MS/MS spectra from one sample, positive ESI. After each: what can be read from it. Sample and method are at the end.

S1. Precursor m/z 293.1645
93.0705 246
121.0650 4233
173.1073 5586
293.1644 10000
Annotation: Composition C19H21N2O+; not identified further. (p = 1.00). Observed at 3.8 min.
Annotated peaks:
- 93.0705: C7H9+
- 121.0650: C8H9O+
- 173.1073: C11H13N2+
- 293.1644: C19H21N2O+ precursor

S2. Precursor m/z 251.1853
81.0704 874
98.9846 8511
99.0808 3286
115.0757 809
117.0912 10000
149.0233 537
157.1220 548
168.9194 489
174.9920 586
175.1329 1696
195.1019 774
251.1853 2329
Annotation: Likely formula C12H26O5 ([M+H]+, ion C12H27O5+). Class: Organooxygen compounds. (p = 0.98). Observed at 3.8 min.
Ranked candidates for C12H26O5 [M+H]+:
- CC(O)COC(C)COCC(C)OCC(C)O, p=13%
- Tetrapropylene glycol, CC(O)COC(C)COC(C)COC(C)CO, p=11%
- CC(O)COCC(C)OC(C)COCC(C)O, p=10%
- not listed, p=66%
Annotated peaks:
- 81.0704: C6H9+
- 99.0808: C6H11O+
- 115.0757: C6H11O2+
- 117.0912: C6H13O2+
- 157.1220: C9H17O2+ loss of C3H10O3
- 175.1329: C9H19O3+ loss of C3H8O2
- 251.1853: C12H27O5+ precursor

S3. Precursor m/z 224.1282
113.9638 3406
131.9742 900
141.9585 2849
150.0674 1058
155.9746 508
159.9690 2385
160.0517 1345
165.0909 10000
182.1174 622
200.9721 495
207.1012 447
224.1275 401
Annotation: Composition C12H18NO3+; not identified further. (p = 1.00). Observed at 3.8 min.
Annotated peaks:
- 150.0674: C9H10O2+•
- 160.0517: C10H8O2+•
- 165.0909: C10H13O2+ loss of C2H5NO
- 182.1174: C10H16NO2+ loss of C2H2O
- 207.1012: C12H15O3+ loss of NH3
- 224.1275: C12H18NO3+ precursor

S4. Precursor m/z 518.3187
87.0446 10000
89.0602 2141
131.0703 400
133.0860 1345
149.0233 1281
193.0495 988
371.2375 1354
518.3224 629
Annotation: Likely formula C22H44O12 ([M+NH4]+, ion C22H48NO12+). (p = 0.97). Observed at 3.9 min.
Ranked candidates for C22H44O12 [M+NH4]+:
- CC(=O)OCCOCCOCCOCCOCCOCCOCCOCCOCCOCCO (in silico), p=21%
- COC(=O)CCOCCOCCOCCOCCOCCOCCOCCOCCOCCO, p=3%
- not listed, p=76%
Annotated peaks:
- 87.0446: C4H7O2+
- 89.0602: C4H9O2+
- 131.0703: C6H11O3+
- 133.0860: C6H13O3+
- 149.0233: C8H5O3+
- 193.0495: C10H9O4+
- 518.3224: C22H48NO12+ precursor

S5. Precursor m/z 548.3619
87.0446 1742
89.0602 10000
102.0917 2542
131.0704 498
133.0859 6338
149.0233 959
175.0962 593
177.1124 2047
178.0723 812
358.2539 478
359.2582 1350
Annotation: Composition C24H54NO12+; not identified further. (p = 0.97). Observed at 3.9 min.
Annotated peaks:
- 87.0446: C4H7O2+
- 89.0602: C4H9O2+
- 131.0704: C6H11O3+
- 133.0859: C6H13O3+
- 149.0233: C8H5O3+
- 175.0962: C8H15O4+
- 177.1124: C8H17O4+
- 178.0723: C6H12NO5+

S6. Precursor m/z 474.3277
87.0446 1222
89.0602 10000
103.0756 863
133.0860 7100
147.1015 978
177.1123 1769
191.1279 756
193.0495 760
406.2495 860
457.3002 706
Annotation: Likely formula C21H44O10 ([M+NH4]+, ion C21H48NO10+). Class: Organooxygen compounds. (p = 0.96). Observed at 3.9 min.
Ranked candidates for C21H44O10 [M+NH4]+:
- CCOCCOCCOCCOCCOCCOCCOCCOCCOCCOC, p=12%
- not listed, p=88%
Annotated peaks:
- 87.0446: C4H7O2+
- 89.0602: C4H9O2+
- 103.0756: C5H11O2+
- 133.0860: C6H13O3+
- 147.1015: C7H15O3+
- 177.1123: C8H17O4+
- 191.1279: C9H19O4+
- 193.0495: C10H9O4+
- 457.3002: C21H45O10+ loss of NH3

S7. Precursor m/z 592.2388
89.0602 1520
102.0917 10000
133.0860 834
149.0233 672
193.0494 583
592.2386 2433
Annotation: Ion formula probably C29H38NO12+. (p = 0.50). Observed at 4.0 min.
Annotated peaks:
- 89.0602: C4H9O2+
- 102.0917: C5H12NO+
- 133.0860: C6H13O3+
- 149.0233: C8H5O3+
- 193.0494: C10H9O4+
- 592.2386: C29H38NO12+ precursor

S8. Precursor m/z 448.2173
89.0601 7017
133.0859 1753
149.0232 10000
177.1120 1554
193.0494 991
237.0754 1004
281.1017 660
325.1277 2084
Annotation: Likely formula C20H30O10 ([M+NH4]+, ion C20H34NO10+). (p = 0.99). Observed at 4.1 min.
Ranked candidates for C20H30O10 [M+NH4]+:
- O=C(OCCOCCOCCO)c1ccccc1C(=O)OCCOCCOCCO, p=43%
- O=C(OCCOCCOCCO)c1ccc(C(=O)OCCOCCOCCO)cc1, p=6%
- O=C(OCCOCCO)c1ccccc1C(=O)OCCOCCOCCOCCO (in silico), p=5%
- not listed, p=46%
Annotated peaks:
- 89.0601: C4H9O2+
- 133.0859: C6H13O3+
- 149.0232: C8H5O3+
- 177.1120: C8H17O4+
- 193.0494: C10H9O4+
- 237.0754: C12H13O5+

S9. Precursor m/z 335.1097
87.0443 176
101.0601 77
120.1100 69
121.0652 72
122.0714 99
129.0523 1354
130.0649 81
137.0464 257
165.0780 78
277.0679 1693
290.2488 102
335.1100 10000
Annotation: Likely formula C15H20O7 ([M+Na]+, ion C15H20NaO7+). (p = 0.95). Observed at 4.1 min.
Ranked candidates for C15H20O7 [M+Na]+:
- COCCOC(=O)c1ccccc1C(=O)OCCOCCO (in silico), p=10%
- CC(O)COC(=O)c1ccccc1C(=O)OCCOCCO (in silico), p=3%
- not listed, p=87%
Annotated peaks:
- 87.0443: C4H7O2+
- 101.0601: C5H9O2+
- 121.0652: C8H9O+
- 129.0523: C4H10NaO3+
- 277.0679: C12H14NaO6+ loss of C3H6O
- 335.1100: C15H20NaO7+ precursor

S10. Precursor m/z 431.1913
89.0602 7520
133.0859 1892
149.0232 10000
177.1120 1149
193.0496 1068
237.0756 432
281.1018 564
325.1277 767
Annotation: Likely formula C20H30O10 ([M+H]+, ion C20H31O10+). (p = 0.99). Observed at 4.1 min.
Ranked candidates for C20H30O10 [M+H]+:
- O=C(OCCOCCOCCO)c1ccccc1C(=O)OCCOCCOCCO, p=45%
- O=C(OCCOCCO)c1ccccc1C(=O)OCCOCCOCCOCCO (in silico), p=5%
- not listed, p=50%
Annotated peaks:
- 89.0602: C4H9O2+
- 133.0859: C6H13O3+
- 149.0232: C8H5O3+
- 177.1120: C8H17O4+
- 193.0496: C10H9O4+
- 237.0756: C12H13O5+
- 281.1018: C14H17O6+
- 325.1277: C16H21O7+

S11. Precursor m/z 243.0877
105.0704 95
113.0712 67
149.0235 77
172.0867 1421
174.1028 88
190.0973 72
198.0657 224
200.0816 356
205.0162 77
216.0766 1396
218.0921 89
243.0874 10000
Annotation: lumichrome, C12H10N4O2, [M+H]+, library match (level 2). SMILES c12cc(C)c(C)cc1nc1c(O)nc(O)nc1n2. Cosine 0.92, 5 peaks. Observed at 4.1 min.
Annotated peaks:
- 172.0867: C10H10N3+ loss of C2HNO2
- 198.0657: C11H8N3O+ loss of CH3NO
- 200.0816: C11H10N3O+ loss of HNCO
- 216.0766: C11H10N3O2+ loss of HCN
- 243.0874: C12H11N4O2+ precursor

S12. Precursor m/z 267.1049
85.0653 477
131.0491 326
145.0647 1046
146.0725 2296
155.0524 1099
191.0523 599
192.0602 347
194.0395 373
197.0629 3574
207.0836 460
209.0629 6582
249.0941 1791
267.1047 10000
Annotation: Ion formula probably C14H19O3S+. (p = 0.78). Observed at 4.1 min.
Annotated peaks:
- 85.0653: C5H9O+
- 131.0491: C9H7O+
- 145.0647: C10H9O+
- 146.0725: C10H10O+•
- 155.0524: C8H11OS+
- 191.0523: C11H11OS+ loss of C3H8O2
- 197.0629: C10H13O2S+ loss of C4H6O
- 207.0836: C12H15OS+ loss of C2H4O2
- 209.0629: C11H13O2S+ loss of C3H6O
- 249.0941: C14H17O2S+ loss of H2O
- 267.1047: C14H19O3S+ precursor

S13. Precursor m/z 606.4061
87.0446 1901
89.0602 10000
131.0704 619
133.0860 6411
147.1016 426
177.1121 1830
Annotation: Likely formula C27H56O13 ([M+NH4]+, ion C27H60NO13+). Class: Organooxygen compounds. (p = 0.99). Observed at 4.2 min.
Annotated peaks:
- 87.0446: C4H7O2+
- 89.0602: C4H9O2+
- 131.0704: C6H11O3+
- 133.0860: C6H13O3+
- 147.1016: C7H15O3+
- 177.1121: C8H17O4+

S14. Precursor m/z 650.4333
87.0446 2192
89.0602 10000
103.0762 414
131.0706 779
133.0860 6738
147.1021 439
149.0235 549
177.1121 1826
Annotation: Likely formula C29H60O14 ([M+NH4]+, ion C29H64NO14+). Class: Organooxygen compounds. (p = 0.92). Observed at 4.2 min.
Annotated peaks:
- 87.0446: C4H7O2+
- 89.0602: C4H9O2+
- 103.0762: C5H11O2+
- 131.0706: C6H11O3+
- 133.0860: C6H13O3+
- 147.1021: C7H15O3+
- 149.0235: C8H5O3+
- 177.1121: C8H17O4+

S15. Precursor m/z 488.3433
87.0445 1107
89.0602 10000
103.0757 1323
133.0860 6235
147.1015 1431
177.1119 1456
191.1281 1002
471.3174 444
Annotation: Likely formula C22H46O10 ([M+NH4]+, ion C22H50NO10+). Class: Organooxygen compounds. (p = 0.96). Observed at 4.2 min.
Ranked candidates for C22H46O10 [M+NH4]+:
- CCCOCCOCCOCCOCCOCCOCCOCCOCCOCCOC, p=28%
- COCCOCCOCCOCCOCCOCCOCCOCCOCCOC(C)C, p=11%
- not listed, p=61%
Annotated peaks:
- 87.0445: C4H7O2+
- 89.0602: C4H9O2+
- 103.0757: C5H11O2+
- 133.0860: C6H13O3+
- 147.1015: C7H15O3+
- 177.1119: C8H17O4+
- 191.1281: C9H19O4+
- 471.3174: C22H47O10+ loss of NH3

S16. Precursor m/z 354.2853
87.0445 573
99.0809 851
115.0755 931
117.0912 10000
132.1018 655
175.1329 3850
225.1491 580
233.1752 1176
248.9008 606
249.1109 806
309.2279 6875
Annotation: Likely formula C17H36O6 ([M+NH4]+, ion C17H40NO6+). (p = 0.95). Observed at 4.2 min.
Ranked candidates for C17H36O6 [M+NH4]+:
- CCOCC(C)OCC(C)OCC(C)OCC(C)OCC(C)O, p=43%
- CCOC(C)COC(C)COC(C)COC(C)COC(C)CO, p=11%
- CCOCCCOCCCOCCCOCCCOCCCO (in silico), p=3%
- not listed, p=43%
Annotated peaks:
- 87.0445: C4H7O2+
- 99.0809: C6H11O+
- 115.0755: C6H11O2+
- 117.0912: C6H13O2+
- 175.1329: C9H19O3+
- 309.2279: C15H33O6+ loss of C2H7N

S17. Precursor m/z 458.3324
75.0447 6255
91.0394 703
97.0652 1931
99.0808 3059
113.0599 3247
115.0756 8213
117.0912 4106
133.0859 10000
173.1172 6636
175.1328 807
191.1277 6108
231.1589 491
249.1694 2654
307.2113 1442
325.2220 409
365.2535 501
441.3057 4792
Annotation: Likely formula C21H44O9 ([M+NH4]+, ion C21H48NO9+). Class: Organooxygen compounds. (p = 0.99). Observed at 4.3 min.
Annotated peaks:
- 75.0447: C3H7O2+
- 91.0394: C3H7O3+
- 97.0652: C6H9O+
- 99.0808: C6H11O+
- 113.0599: C6H9O2+
- 115.0756: C6H11O2+
- 117.0912: C6H13O2+
- 133.0859: C6H13O3+
- 173.1172: C9H17O3+
- 175.1328: C9H19O3+
- 191.1277: C9H19O4+
- 231.1589: C12H23O4+
- 249.1694: C12H25O5+
- 325.2220: C15H33O7+
- 365.2535: C18H37O7+ loss of C3H11NO2
- 441.3057: C21H45O9+ loss of NH3

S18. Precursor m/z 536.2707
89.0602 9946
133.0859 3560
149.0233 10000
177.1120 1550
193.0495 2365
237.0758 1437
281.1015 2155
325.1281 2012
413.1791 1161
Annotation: Likely formula C24H38O12 ([M+NH4]+, ion C24H42NO12+). (p = 0.99). Observed at 4.3 min.
Ranked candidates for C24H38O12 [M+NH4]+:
- O=C(O)c1ccccc1C(=O)OCCOCCOCCOCCOCCOCCOCCOCCO (in silico), p=16%
- O=C(OCCOCCOCCOCCO)c1ccccc1C(=O)OCCOCCOCCOCCO, p=3%
- not listed, p=81%
Annotated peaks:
- 89.0602: C4H9O2+
- 133.0859: C6H13O3+
- 149.0233: C8H5O3+
- 177.1120: C8H17O4+
- 193.0495: C10H9O4+
- 237.0758: C12H13O5+
- 281.1015: C14H17O6+

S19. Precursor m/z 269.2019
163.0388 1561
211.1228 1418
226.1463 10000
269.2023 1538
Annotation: Likely formula C18H24N2 ([M+H]+, ion C18H25N2+). (p = 0.99). Observed at 4.3 min.
Ranked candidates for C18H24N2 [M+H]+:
- 4-N-phenyl-1-N,4-N-di(propan-2-yl)benzene-1,4-diamine, CC(C)Nc1ccc(N(c2ccccc2)C(C)C)cc1, p=22%
- N-propan-2-yl-4-[4-(propan-2-ylamino)phenyl]aniline, CC(C)Nc1ccc(-c2ccc(NC(C)C)cc2)cc1, p=3%
- not listed, p=75%
Annotated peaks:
- 211.1228: C14H15N2+ loss of C4H10
- 226.1463: C15H18N2+•
- 269.2023: C18H25N2+ precursor

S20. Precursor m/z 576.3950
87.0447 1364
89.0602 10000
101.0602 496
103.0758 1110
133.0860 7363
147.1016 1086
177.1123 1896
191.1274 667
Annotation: Likely formula C26H54O12 ([M+NH4]+, ion C26H58NO12+). Class: Organooxygen compounds. (p = 0.96). Observed at 4.3 min.
Ranked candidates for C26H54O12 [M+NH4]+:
- COCCOCCOCCOCCOCCOCCOCCOCCOCCOCCOCCOC(C)C, p=21%
- CCCOCCOCCOCCOCCOCCOCCOCCOCCOCCOCCOCCOC, p=9%
- CCCOCCOCCOCCOCC(COCCOCCOCCOC)OCCOCCOCCOC, p=4%
- not listed, p=66%
Annotated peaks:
- 87.0447: C4H7O2+
- 89.0602: C4H9O2+
- 101.0602: C5H9O2+
- 103.0758: C5H11O2+
- 133.0860: C6H13O3+
- 147.1016: C7H15O3+
- 177.1123: C8H17O4+
- 191.1274: C9H19O4+

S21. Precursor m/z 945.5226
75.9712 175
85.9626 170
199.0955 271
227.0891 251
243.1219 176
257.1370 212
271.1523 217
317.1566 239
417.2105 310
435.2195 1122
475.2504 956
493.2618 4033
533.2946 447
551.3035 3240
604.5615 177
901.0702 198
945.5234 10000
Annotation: Unknown. Observed at 4.4 min.

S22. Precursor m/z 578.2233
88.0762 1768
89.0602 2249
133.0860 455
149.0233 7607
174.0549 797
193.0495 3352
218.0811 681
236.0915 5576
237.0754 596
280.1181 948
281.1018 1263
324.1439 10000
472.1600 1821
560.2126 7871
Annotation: Composition C28H36NO12+; not identified further. (p = 0.99). Observed at 4.4 min.
Annotated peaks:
- 88.0762: C4H10NO+
- 89.0602: C4H9O2+
- 133.0860: C6H13O3+
- 149.0233: C8H5O3+
- 174.0549: C10H8NO2+
- 193.0495: C10H9O4+
- 218.0811: C12H12NO3+
- 236.0915: C12H14NO4+
- 237.0754: C12H13O5+
- 280.1181: C14H18NO5+
- 281.1018: C14H17O6+
- 324.1439: C16H22NO6+
- 472.1600: C24H26NO9+
- 560.2126: C28H34NO11+ loss of H2O

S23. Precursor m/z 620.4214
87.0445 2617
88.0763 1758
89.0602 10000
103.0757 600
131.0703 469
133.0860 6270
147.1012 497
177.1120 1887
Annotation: Likely formula C28H58O13 ([M+NH4]+, ion C28H62NO13+). (p = 0.95). Observed at 4.4 min.
Annotated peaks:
- 87.0445: C4H7O2+
- 89.0602: C4H9O2+
- 103.0757: C5H11O2+
- 131.0703: C6H11O3+
- 133.0860: C6H13O3+
- 147.1012: C7H15O3+
- 177.1120: C8H17O4+

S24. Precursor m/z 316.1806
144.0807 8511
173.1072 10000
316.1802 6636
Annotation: Composition C21H22N3+; not identified further. (p = 0.99). Observed at 4.4 min.
Annotated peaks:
- 144.0807: C10H10N+
- 173.1072: C11H13N2+
- 316.1802: C21H22N3+ precursor

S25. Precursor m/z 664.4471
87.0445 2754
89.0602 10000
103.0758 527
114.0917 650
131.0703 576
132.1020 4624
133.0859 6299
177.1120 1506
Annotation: Composition C30H66NO14+; not identified further. (p = 0.97). Observed at 4.5 min.
Annotated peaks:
- 87.0445: C4H7O2+
- 89.0602: C4H9O2+
- 103.0758: C5H11O2+
- 131.0703: C6H11O3+
- 133.0859: C6H13O3+
- 177.1120: C8H17O4+

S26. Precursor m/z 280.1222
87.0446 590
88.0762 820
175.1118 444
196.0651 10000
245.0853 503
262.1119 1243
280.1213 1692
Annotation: Likely formula C12H17N5OS ([M+H]+, ion C12H18N5OS+). (p = 0.95). Observed at 4.5 min.
Ranked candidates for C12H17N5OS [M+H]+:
- CSc1nc(NCC=C(C)CO)c2c(ncn2C)n1, p=19%
- CSc1nc(NCC=C(C)CO)c2ncn(C)c2n1 (in silico), p=6%
- CSc1nc(N(C)CC=C(C)CO)c2[nH]cnc2n1 (in silico), p=4%
- not listed, p=71%
Annotated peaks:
- 88.0762: C4H10NO+
- 196.0651: C7H10N5S+ loss of C5H8O
- 245.0853: C12H13N4S+ loss of H2O + NH3
- 262.1119: C12H16N5S+ loss of H2O
- 280.1213: C12H18N5OS+ precursor

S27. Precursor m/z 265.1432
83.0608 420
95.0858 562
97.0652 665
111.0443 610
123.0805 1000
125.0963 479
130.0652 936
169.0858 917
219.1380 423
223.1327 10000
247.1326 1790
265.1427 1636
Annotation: Composition C15H21O4+; not identified further. (p = 1.00). Observed at 4.5 min.
Annotated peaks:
- 95.0858: C7H11+
- 97.0652: C6H9O+
- 111.0443: C6H7O2+
- 123.0805: C8H11O+
- 125.0963: C8H13O+
- 169.0858: C9H13O3+ loss of C6H8O
- 219.1380: C14H19O2+ loss of CH2O2
- 223.1327: C13H19O3+ loss of C2H2O
- 247.1326: C15H19O3+ loss of H2O
- 265.1427: C15H21O4+ precursor

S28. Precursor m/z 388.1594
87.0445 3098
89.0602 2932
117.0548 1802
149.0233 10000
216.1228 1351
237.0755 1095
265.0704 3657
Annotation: Likely formula C17H22O9 ([M+NH4]+, ion C17H26NO9+). Class: Benzene and substituted derivatives. (p = 0.95). Observed at 4.5 min.
Annotated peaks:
- 87.0445: C4H7O2+
- 89.0602: C4H9O2+
- 117.0548: C5H9O3+
- 149.0233: C8H5O3+
- 216.1228: C10H18NO4+
- 237.0755: C12H13O5+

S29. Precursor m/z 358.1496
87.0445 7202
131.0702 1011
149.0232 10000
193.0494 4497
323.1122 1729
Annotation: Likely formula C16H20O8 ([M+NH4]+, ion C16H24NO8+). Class: Benzene and substituted derivatives. (p = 1.00). Observed at 4.6 min.
Ranked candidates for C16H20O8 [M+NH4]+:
- CC(=O)OCCOCCOC(=O)c1ccccc1C(=O)OCCO (in silico), p=13%
- not listed, p=87%
Annotated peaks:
- 87.0445: C4H7O2+
- 131.0702: C6H11O3+
- 149.0232: C8H5O3+
- 193.0494: C10H9O4+
- 323.1122: C16H19O7+ loss of H2O + NH3

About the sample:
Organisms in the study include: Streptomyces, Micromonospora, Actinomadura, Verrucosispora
Acquired on: Q Exactive
Strain: PTE-011
Time: 7 days
Method: Q Exactive, C18, positive mode
Material: bacterial culture crude extract
Extract: ethyl acetate
Medium: medium A1
Title: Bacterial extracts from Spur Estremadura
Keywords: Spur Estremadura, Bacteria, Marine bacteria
